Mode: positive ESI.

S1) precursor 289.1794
strong (>30%): 149.0963 [C10H13O+ (C8H12O2 lost)] 231.1383 [C15H19O2+ (C3H6O lost)] 271.1692 [C18H23O2+ (H2O lost)] 289.1795 [C18H25O3+ precursor]
medium (5-30%): 83.0493 [C5H7O+] 85.0649 [C5H9O+] 95.0857 [C7H11+ (C11H14O3 lost)] 107.0856 [C8H11+ (C10H14O3 lost)] 109.0650 [C7H9O+ (C11H16O2 lost)] 119.0857 [C9H11+ (C9H14O3 lost)] 121.1014 [C9H13+ (C9H12O3 lost)] 131.0855 [C10H11+ (C8H14O3 lost)] 133.1010 [C10H13+ (C8H12O3 lost)] 135.0805 [C9H11O+ (C9H14O2 lost)] 145.1010 [C11H13+ (C7H12O3 lost)] 157.1012 [C12H13+ (C6H12O3 lost)] 159.1168 [C12H15+ (C6H10O3 lost)] 161.0961 [C11H13O+ (C7H12O2 lost)] 169.1016 [C13H13+ (C5H12O3 lost)] 171.1166 [C13H15+ (C5H10O3 lost)] 173.0963 [C12H13O+ (C6H12O2 lost)] 177.0912 [C11H13O2+ (C7H12O lost)] 183.1170 [C14H15+ (C4H10O3 lost)] 185.1322 [C14H17+ (C4H8O3 lost)] 187.1119 [C13H15O+ (C5H10O2 lost)] 189.1275 [C13H17O+ (C5H8O2 lost)] 201.1275 [C14H17O+ (C4H8O2 lost)] 213.1277 [C15H17O+ (C3H8O2 lost)] 215.1064 [C14H15O2+ (C4H10O lost)] 229.0861 229.1229 [C15H17O2+ (C3H8O lost)] 229.1588 [C16H21O+ (C2H4O2 lost)] 243.1381 [C16H19O2+ (C2H6O lost)] 243.1742 [C17H23O+ (CH2O2 lost)] 261.1482 [C16H21O3+ (C2H4 lost)] 271.1331
Which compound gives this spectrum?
The ion is C18H25O3+. (p = 1.00). Eluted at 7.6 min.

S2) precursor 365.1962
strong (>30%): 125.0601 [C7H9O2+] 199.1121 [C14H15O+ (C6H14O5 lost)] 217.1222 [C14H17O2+ (C6H12O4 lost)] 219.1380 [C14H19O2+ (C6H10O4 lost)] 227.1074 231.1743 [C16H23O+ (C4H6O5 lost)] 241.1222 245.1168 [C15H17O3+ (C5H12O3 lost)] 259.1334 [C16H19O3+ (C4H10O3 lost)] 259.1693 [C17H23O2+ (C3H6O4 lost)] 273.1486 [C17H21O3+ (C3H8O3 lost)] 277.1797 [C17H25O3+ (C3H4O3 lost)] 283.1678 287.1279 [C17H19O4+ (C3H10O2 lost)] 287.1643 [C18H23O3+ (C2H6O3 lost)] 301.1798 [C19H25O3+ (CH2O2 + H2O lost)] 329.1743 [C20H25O4+ (2 H2O lost)] 333.1297 333.1708 [C19H25O5+ (CH4O lost)] 347.1481 347.1864 [C20H27O5+ (H2O lost)] 365.1964 [C20H29O6+ precursor]
medium (5-30%): 119.0859 [C9H11+] 133.1014 [C10H13+] 135.1167 [C10H15+] 145.1017 [C11H13+] 157.1016 [C12H13+] 161.0964 [C11H13O+] 171.1172 [C13H15+ (C7H14O6 lost)] 213.1275 [C15H17O+ (C5H12O5 lost)] 229.1222 [C15H17O2+ (C5H12O4 lost)] 269.1543 [C18H21O2+ (C2H8O4 lost)] 273.1154 301.1440 [C18H21O4+ (C2H8O2 lost)] 305.1750 [C18H25O4+ (C2H4O2 lost)] 319.1905 [C19H27O4+ (CH2O2 lost)]
What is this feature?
C20H29O6+; most likely C20H28O6 as [M+H]+. No structure assigned. (p = 0.88). Eluted at 7.7 min.

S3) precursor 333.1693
strong (>30%): 287.1642 [C18H23O3+ (CH2O2 lost)] 315.1590 [C19H23O4+ (H2O lost)] 333.1690 [C19H25O5+ precursor]
medium (5-30%): 95.0856 [C7H11+] 107.0857 [C8H11+] 119.0857 [C9H11+] 131.0857 [C10H11+] 145.1014 [C11H13+ (C8H12O5 lost)] 147.0804 [C10H11O+ (C9H14O4 lost)] 149.0961 [C10H13O+ (C9H12O4 lost)] 157.1012 [C12H13+ (C7H12O5 lost)] 159.0804 [C11H11O+ (C8H14O4 lost)] 159.1172 [C12H15+ (C7H10O5 lost)] 169.1012 [C13H13+ (C6H12O5 lost)] 171.1173 [C13H15+ (C6H10O5 lost)] 185.0962 [C13H13O+ (C6H12O4 lost)] 185.1334 [C14H17+ (C5H8O5 lost)] 189.0911 [C12H13O2+ (C7H12O3 lost)] 199.1119 [C14H15O+ (C5H10O4 lost)] 213.0916 [C14H13O2+ (C5H12O3 lost)] 213.1277 [C15H17O+ (C4H8O4 lost)] 227.1072 [C15H15O2+ (C4H10O3 lost)] 227.1433 [C16H19O+ (C3H6O4 lost)] 241.1217 [C16H17O2+ (C3H8O3 lost)] 241.1587 [C17H21O+ (C2H4O4 lost)] 245.1187 255.1022 [C16H15O3+ (C3H10O2 lost)] 255.1389 [C17H19O2+ (C2H6O3 lost)] 269.1537 [C18H21O2+ (CH2O2 + H2O lost)] 269.1898 273.1129 [C16H17O4+ (C3H8O lost)] 273.1474 297.1480 [C19H21O3+ (2 H2O lost)] 301.1432 [C18H21O4+ (CH4O lost)] 315.1229 315.1948
Identity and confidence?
The ion is C19H25O5+. (p = 1.00). Eluted at 7.6 min.

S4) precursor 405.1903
strong (>30%): 405.1901 [C22H29O7+ precursor]
medium (5-30%): 83.0494 [C5H7O+] 95.0855 [C7H11+] 107.0856 [C8H11+] 109.0651 [C7H9O+] 119.0858 [C9H11+] 121.1014 [C9H13+] 145.1012 [C11H13+] 159.0804 [C11H11O+] 171.1174 [C13H15+] 225.1275 [C16H17O+ (C6H12O6 lost)] 267.1382 [C18H19O2+ (C4H10O5 lost)] 285.1489 [C18H21O3+ (C4H8O4 lost)] 295.1677 299.1643 [C19H23O3+ (C3H6O4 lost)] 309.1477 [C20H21O3+ (C2H8O4 lost)] 313.1435 [C19H21O4+ (C3H8O3 lost)] 313.1780 323.1668 323.2000 327.1601 [C20H23O4+ (C2H6O3 lost)] 331.1547 [C19H23O5+ (C3H6O2 lost)] 341.1756 [C21H25O4+ (CH2O2 + H2O lost)] 345.1702 [C20H25O5+ (C2H4O2 lost)] 355.1538 [C21H23O5+ (CH6O2 lost)] 359.1860 [C21H27O5+ (CH2O2 lost)] 369.1702 [C22H25O5+ (2 H2O lost)] 369.2082 373.1654 [C21H25O6+ (CH4O lost)] 387.1803 [C22H27O6+ (H2O lost)] 387.2213
weak (<5%): 135.0810 [C9H11O+] 157.1016 [C12H13+] 209.1332 [C16H17+ (C6H12O7 lost)] 223.1123 [C16H15O+ (C6H14O6 lost)] 295.1337 [C19H19O3+ (C3H10O4 lost)]
What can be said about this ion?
C22H29O7+; most likely C22H28O7 as [M+H]+. No structure assigned. (p = 0.71). Eluted at 7.8 min.

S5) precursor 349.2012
strong (>30%): 229.1225 [C15H17O2+ (C5H12O3 lost)] 243.1380 [C16H19O2+ (C4H10O3 lost)] 285.1482 [C18H21O3+ (C2H8O2 lost)] 285.1844 [C19H25O2+ (CH2O2 + H2O lost)] 303.1586 [C18H23O4+ (C2H6O lost)] 331.1536 331.1907 [C20H27O4+ (H2O lost)] 349.2002 [C20H29O5+ precursor]
medium (5-30%): 93.0700 [C7H9+] 95.0857 [C7H11+] 105.0701 [C8H9+] 107.0858 [C8H11+] 111.0443 [C6H7O2+] 119.0858 [C9H11+] 133.1013 [C10H13+] 145.1019 [C11H13+] 147.0807 [C10H11O+] 157.1011 [C12H13+ (C8H16O5 lost)] 159.1172 [C12H15+ (C8H14O5 lost)] 161.0960 [C11H13O+ (C9H16O4 lost)] 171.1170 [C13H15+ (C7H14O5 lost)] 173.0962 [C12H13O+ (C8H16O4 lost)] 183.1165 [C14H15+ (C6H14O5 lost)] 201.1273 [C14H17O+ (C6H12O4 lost)] 215.1071 [C14H15O2+ (C6H14O3 lost)] 225.1287 255.1375 [C17H19O2+ (C3H10O3 lost)] 257.1177 257.1541 [C17H21O2+ (C3H8O3 lost)] 271.1329 [C17H19O3+ (C3H10O2 lost)] 271.1691 [C18H23O2+ (C2H6O3 lost)] 289.1424 299.1276 303.1948 [C19H27O3+ (CH2O2 lost)] 313.1799 [C20H25O3+ (2 H2O lost)] 317.1393
Identity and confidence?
The ion is C20H29O5+. (p = 1.00). Eluted at 7.8 min.

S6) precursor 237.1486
strong (>30%): 123.0806 [C8H11O+ (C6H10O2 lost)] 237.1486 [C14H21O3+ precursor]
medium (5-30%): 93.0701 [C7H9+ (C7H12O3 lost)] 113.0598 [C6H9O2+ (C8H12O lost)] 121.1013 [C9H13+ (C5H8O3 lost)] 124.0884 125.0962 [C8H13O+ (C6H8O2 lost)] 133.1012 [C10H13+ (C4H8O3 lost)] 135.0805 [C9H11O+ (C5H10O2 lost)] 135.1169 [C10H15+ (C4H6O3 lost)] 145.1014 [C11H13+ (C3H8O3 lost)] 149.0962 [C10H13O+ (C4H8O2 lost)] 159.1171 [C12H15+ (C2H6O3 lost)] 163.1119 [C11H15O+ (C3H6O2 lost)] 177.0909 [C11H13O2+ (C3H8O lost)] 177.1275 [C12H17O+ (C2H4O2 lost)] 191.1068 [C12H15O2+ (C2H6O lost)] 191.1433 [C13H19O+ (CH2O2 lost)] 205.1224 [C13H17O2+ (CH4O lost)] 219.0656 219.1382 [C14H19O2+ (H2O lost)]
weak (<5%): 95.0493 [C6H7O+ (C8H14O2 lost)] 95.0857 [C7H11+ (C7H10O3 lost)] 97.0649 [C6H9O+ (C8H12O2 lost)] 107.0856 [C8H11+ (C6H10O3 lost)] 109.0648 [C7H9O+ (C7H12O2 lost)] 119.0856 [C9H11+ (C5H10O3 lost)] 131.0857 [C10H11+ (C4H10O3 lost)] 149.1326 [C11H17+ (C3H4O3 lost)] 159.0809 [C11H11O+ (C3H10O2 lost)] 161.0962 [C11H13O+ (C3H8O2 lost)] 163.0757 [C10H11O2+ (C4H10O lost)] 187.1116 [C13H15O+ (CH6O2 lost)] 193.1226 [C12H17O2+ (C2H4O lost)] 201.1275 [C14H17O+ (2 H2O lost)] 205.0834
Annotation?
C14H21O3+; most likely C14H20O3 as [M+H]+. No structure assigned. (p = 0.98). Eluted at 7.6 min.

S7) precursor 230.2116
strong (>30%): 83.0858 [C6H11+ (C7H17NO2 lost)] 95.0857 [C7H11+ (C6H17NO2 lost)] 97.1014 [C7H13+ (C6H15NO2 lost)] 121.1013 [C9H13+ (C4H15NO2 lost)] 135.1170 [C10H15+ (C3H13NO2 lost)] 177.1640 [C13H21+ (2 H2O + NH3 lost)] 195.1746 [C13H23O+ (H2O + NH3 lost)] 212.2013 [C13H26NO+ (H2O lost)]
medium (5-30%): 79.0546 [C6H7+ (C7H21NO2 lost)] 81.0702 [C6H9+ (C7H19NO2 lost)] 85.0653 [C5H9O+ (C8H19NO lost)] 85.1014 [C6H13+ (C7H15NO2 lost)] 93.0701 [C7H9+ (C6H19NO2 lost)] 97.0650 [C6H9O+ (C7H19NO lost)] 99.0808 [C6H11O+ (C7H17NO lost)] 107.0857 [C8H11+ (C5H17NO2 lost)] 109.1013 [C8H13+ (C5H15NO2 lost)] 111.0806 [C7H11O+ (C6H17NO lost)] 111.1171 [C8H15+ (C5H13NO2 lost)] 114.0915 [C6H12NO+ (C7H16O lost)] 123.1169 [C9H15+ (C4H13NO2 lost)] 125.0964 [C8H13O+ (C5H15NO lost)] 139.1120 149.1329 [C11H17+ (C2H11NO2 lost)] 153.1278 [C10H17O+ (C3H11NO lost)] 195.1382 213.1848 [C13H25O2+ (NH3 lost)] 230.2121 [C13H28NO2+ precursor]
weak (<5%): 100.0759 [C5H10NO+ (C8H18O lost)] 198.1496
Best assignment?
The ion is C13H28NO2+. Class: Fatty Acyls. (p = 0.99). Eluted at 7.6 min.

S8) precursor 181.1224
strong (>30%): 181.1225 [C11H17O2+ precursor]
medium (5-30%): 107.0857 [C8H11+ (C3H6O2 lost)] 121.1013 [C9H13+ (C2H4O2 lost)] 135.1170 [C10H15+ (CH2O2 lost)] 163.1120 [C11H15O+ (H2O lost)]
weak (<5%): 79.0546 [C6H7+ (C5H10O2 lost)] 81.0702 [C6H9+ (C5H8O2 lost)] 91.0543 [C7H7+ (C4H10O2 lost)] 93.0700 [C7H9+ (C4H8O2 lost)] 95.0857 [C7H11+ (C4H6O2 lost)] 109.1013 [C8H13+ (C3H4O2 lost)] 119.0858 [C9H11+ (C2H6O2 lost)] 121.0650 [C8H9O+ (C3H8O lost)] 123.0806 [C8H11O+ (C3H6O lost)] 125.0599 [C7H9O2+ (C4H8 lost)] 137.1324 [C10H17+ (CO2 lost)] 139.0755 [C8H11O2+ (C3H6 lost)] 145.1014 [C11H13+ (2 H2O lost)] 153.1278 [C10H17O+ (CO lost)]
Annotation?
Putatively Dihydroactinidiolide (C11H16O2, [M+H]+): CC1(C)CCCC2(C)OC(=O)C=C12 No standard was run, so an isomer is possible. Belongs to Organoheterocyclic compounds / Benzofurans. Eluted at 7.9 min.

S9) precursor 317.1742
strong (>30%): 141.0547 [C7H9O3+ (C12H16O lost)] 159.0656 [C7H11O4+ (C12H14 lost)] 187.0602 243.1222 257.1367 317.1739 [C19H25O4+ precursor]
medium (5-30%): 93.0700 [C7H9+] 97.0649 [C6H9O+] 99.0440 [C5H7O2+] 105.0701 [C8H9+] 107.0857 [C8H11+] 123.0442 [C7H7O2+ (C12H18O2 lost)] 137.0603 [C8H9O2+ (C11H16O2 lost)] 139.0758 [C8H11O2+ (C11H14O2 lost)] 145.1014 [C11H13+ (C8H12O4 lost)] 151.1119 [C10H15O+ (C9H10O3 lost)] 155.0723 155.0842 157.1016 [C12H13+ (C7H12O4 lost)] 165.0548 [C9H9O3+ (C10H16O lost)] 165.0914 [C10H13O2+ (C9H12O2 lost)] 169.1015 [C13H13+ (C6H12O4 lost)] 171.1169 [C13H15+ (C6H10O4 lost)] 183.0653 [C9H11O4+ (C10H14 lost)] 195.1381 [C12H19O2+ (C7H6O2 lost)] 197.1171 [C11H17O3+ (C8H8O lost)] 197.1333 [C15H17+ (C4H8O4 lost)] 211.1122 [C15H15O+ (C4H10O3 lost)] 215.1427 [C15H19O+ (C4H6O3 lost)] 219.1016 [C13H15O3+ (C6H10O lost)] 225.1126 [C12H17O4+ (C7H8 lost)] 239.1281 [C13H19O4+ (C6H6 lost)] 267.1369 271.1689 [C18H23O2+ (CH2O2 lost)] 285.1300 299.1638 [C19H23O3+ (H2O lost)]
Best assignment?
The ion is C19H25O4+. (p = 0.98). Eluted at 7.8 min.

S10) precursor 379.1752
strong (>30%): 301.1428 [C18H21O4+ (C2H6O3 lost)] 361.1645 [C20H25O6+ (H2O lost)] 379.1744 [C20H27O7+ precursor]
medium (5-30%): 95.0493 [C6H7O+] 95.0857 [C7H11+] 97.0650 [C6H9O+] 107.0857 [C8H11+] 109.0647 [C7H9O+] 119.0855 [C9H11+] 121.1012 [C9H13+] 123.0805 [C8H11O+] 145.1013 [C11H13+] 157.1015 [C12H13+] 159.1172 [C12H15+] 161.0962 [C11H13O+] 171.1170 [C13H15+] 185.0966 [C13H13O+ (C7H14O6 lost)] 189.0912 [C12H13O2+ (C8H14O5 lost)] 199.1118 [C14H15O+ (C6H12O6 lost)] 213.1274 [C15H17O+ (C5H10O6 lost)] 227.1090 231.1382 [C15H19O2+ (C5H8O5 lost)] 241.1232 [C16H17O2+ (C4H10O5 lost)] 255.1388 [C17H19O2+ (C3H8O5 lost)] 259.1334 [C16H19O3+ (C4H8O4 lost)] 273.1489 [C17H21O3+ (C3H6O4 lost)] 283.1326 [C18H19O3+ (C2H8O4 lost)] 287.1279 [C17H19O4+ (C3H8O3 lost)] 301.1793 [C19H25O3+ (CH2O4 lost)] 315.1594 [C19H23O4+ (CH2O2 + H2O lost)] 319.1540 [C18H23O5+ (C2H4O2 lost)] 333.1689 [C19H25O5+ (CH2O2 lost)] 343.1547 [C20H23O5+ (2 H2O lost)] 343.1907 347.1496 [C19H23O6+ (CH4O lost)] 361.2025
Identity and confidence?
C20H27O7+; most likely C20H26O7 as [M+H]+. No structure assigned. (p = 0.89). Eluted at 7.8 min.

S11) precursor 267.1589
strong (>30%): 207.1383 [C13H19O2+ (C2H4O2 lost)] 217.1229 [C14H17O2+ (CH6O2 lost)] 235.1332 [C14H19O3+ (CH4O lost)] 267.1591 [C15H23O4+ precursor]
medium (5-30%): 83.0493 [C5H7O+ (C10H16O3 lost)] 93.0701 [C7H9+ (C8H14O4 lost)] 95.0857 [C7H11+ (C8H12O4 lost)] 97.0650 [C6H9O+ (C9H14O3 lost)] 109.0650 [C7H9O+ (C8H14O3 lost)] 111.0807 [C7H11O+ (C8H12O3 lost)] 119.0856 [C9H11+ (C6H12O4 lost)] 123.0807 [C8H11O+ (C7H12O3 lost)] 129.0913 133.1012 [C10H13+ (C5H10O4 lost)] 139.0755 [C8H11O2+ (C7H12O2 lost)] 147.1169 [C11H15+ (C4H8O4 lost)] 151.0755 [C9H11O2+ (C6H12O2 lost)] 151.1120 [C10H15O+ (C5H8O3 lost)] 161.0963 [C11H13O+ (C4H10O3 lost)] 161.1327 [C12H17+ (C3H6O4 lost)] 165.0913 [C10H13O2+ (C5H10O2 lost)] 171.1173 175.0756 175.1122 [C12H15O+ (C3H8O3 lost)] 189.0917 189.1277 [C13H17O+ (C2H6O3 lost)] 193.1225 [C12H17O2+ (C3H6O2 lost)] 199.1121 207.1037 235.0994 249.1487 [C15H21O3+ (H2O lost)]
weak (<5%): 105.0701 [C8H9+ (C7H14O4 lost)] 137.0963 [C9H13O+ (C6H10O3 lost)] 147.0805 [C10H11O+ (C5H12O3 lost)] 193.0863 [C11H13O3+ (C4H10O lost)] 231.1382 [C15H19O2+ (2 H2O lost)]
Identity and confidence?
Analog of Methyl jasmonate (CCC=CCC1C(=O)CCC1CC(=O)OC); mass difference +42.0106, +C2H2O. So [M+H]+ of C15H22O4. The scaffold is a hypothesis. Eluted at 7.8 min.

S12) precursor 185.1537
strong (>30%): 93.0700 [C7H9+ (C4H12O2 lost)] 107.0857 [C8H11+ (C3H10O2 lost)] 109.1013 [C8H13+ (C3H8O2 lost)] 149.1327 [C11H17+ (2 H2O lost)] 185.1538 [C11H21O2+ precursor]
medium (5-30%): 79.0545 [C6H7+ (C5H14O2 lost)] 81.0702 [C6H9+ (C5H12O2 lost)] 83.0858 [C6H11+ (C5H10O2 lost)] 84.9599 85.0650 [C5H9O+ (C6H12O lost)] 95.0857 [C7H11+ (C4H10O2 lost)] 97.0649 [C6H9O+ (C5H12O lost)] 97.1014 [C7H13+ (C4H8O2 lost)] 111.0807 [C7H11O+ (C4H10O lost)] 121.1013 [C9H13+ (C2H8O2 lost)] 123.1169 [C9H15+ (C2H6O2 lost)] 167.1433 [C11H19O+ (H2O lost)]
weak (<5%): 99.0806 [C6H11O+ (C5H10O lost)] 125.0963 [C8H13O+ (C3H8O lost)]
Best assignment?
C11H21O2+; most likely C11H20O2 as [M+H]+. No structure assigned. (p = 0.91). Eluted at 7.6 min.

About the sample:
Source given for the study: environmental samples
Acquired on: Q-Exactive
Preparation in this study: Dissolved organic matter extracts analysed by untargeted LC-MS/MS on a Q-Exactive instrument.
Method: Q-Exactive LC-MS/MS
Material: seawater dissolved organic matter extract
Project: DOM Scripps Pier - 02162016
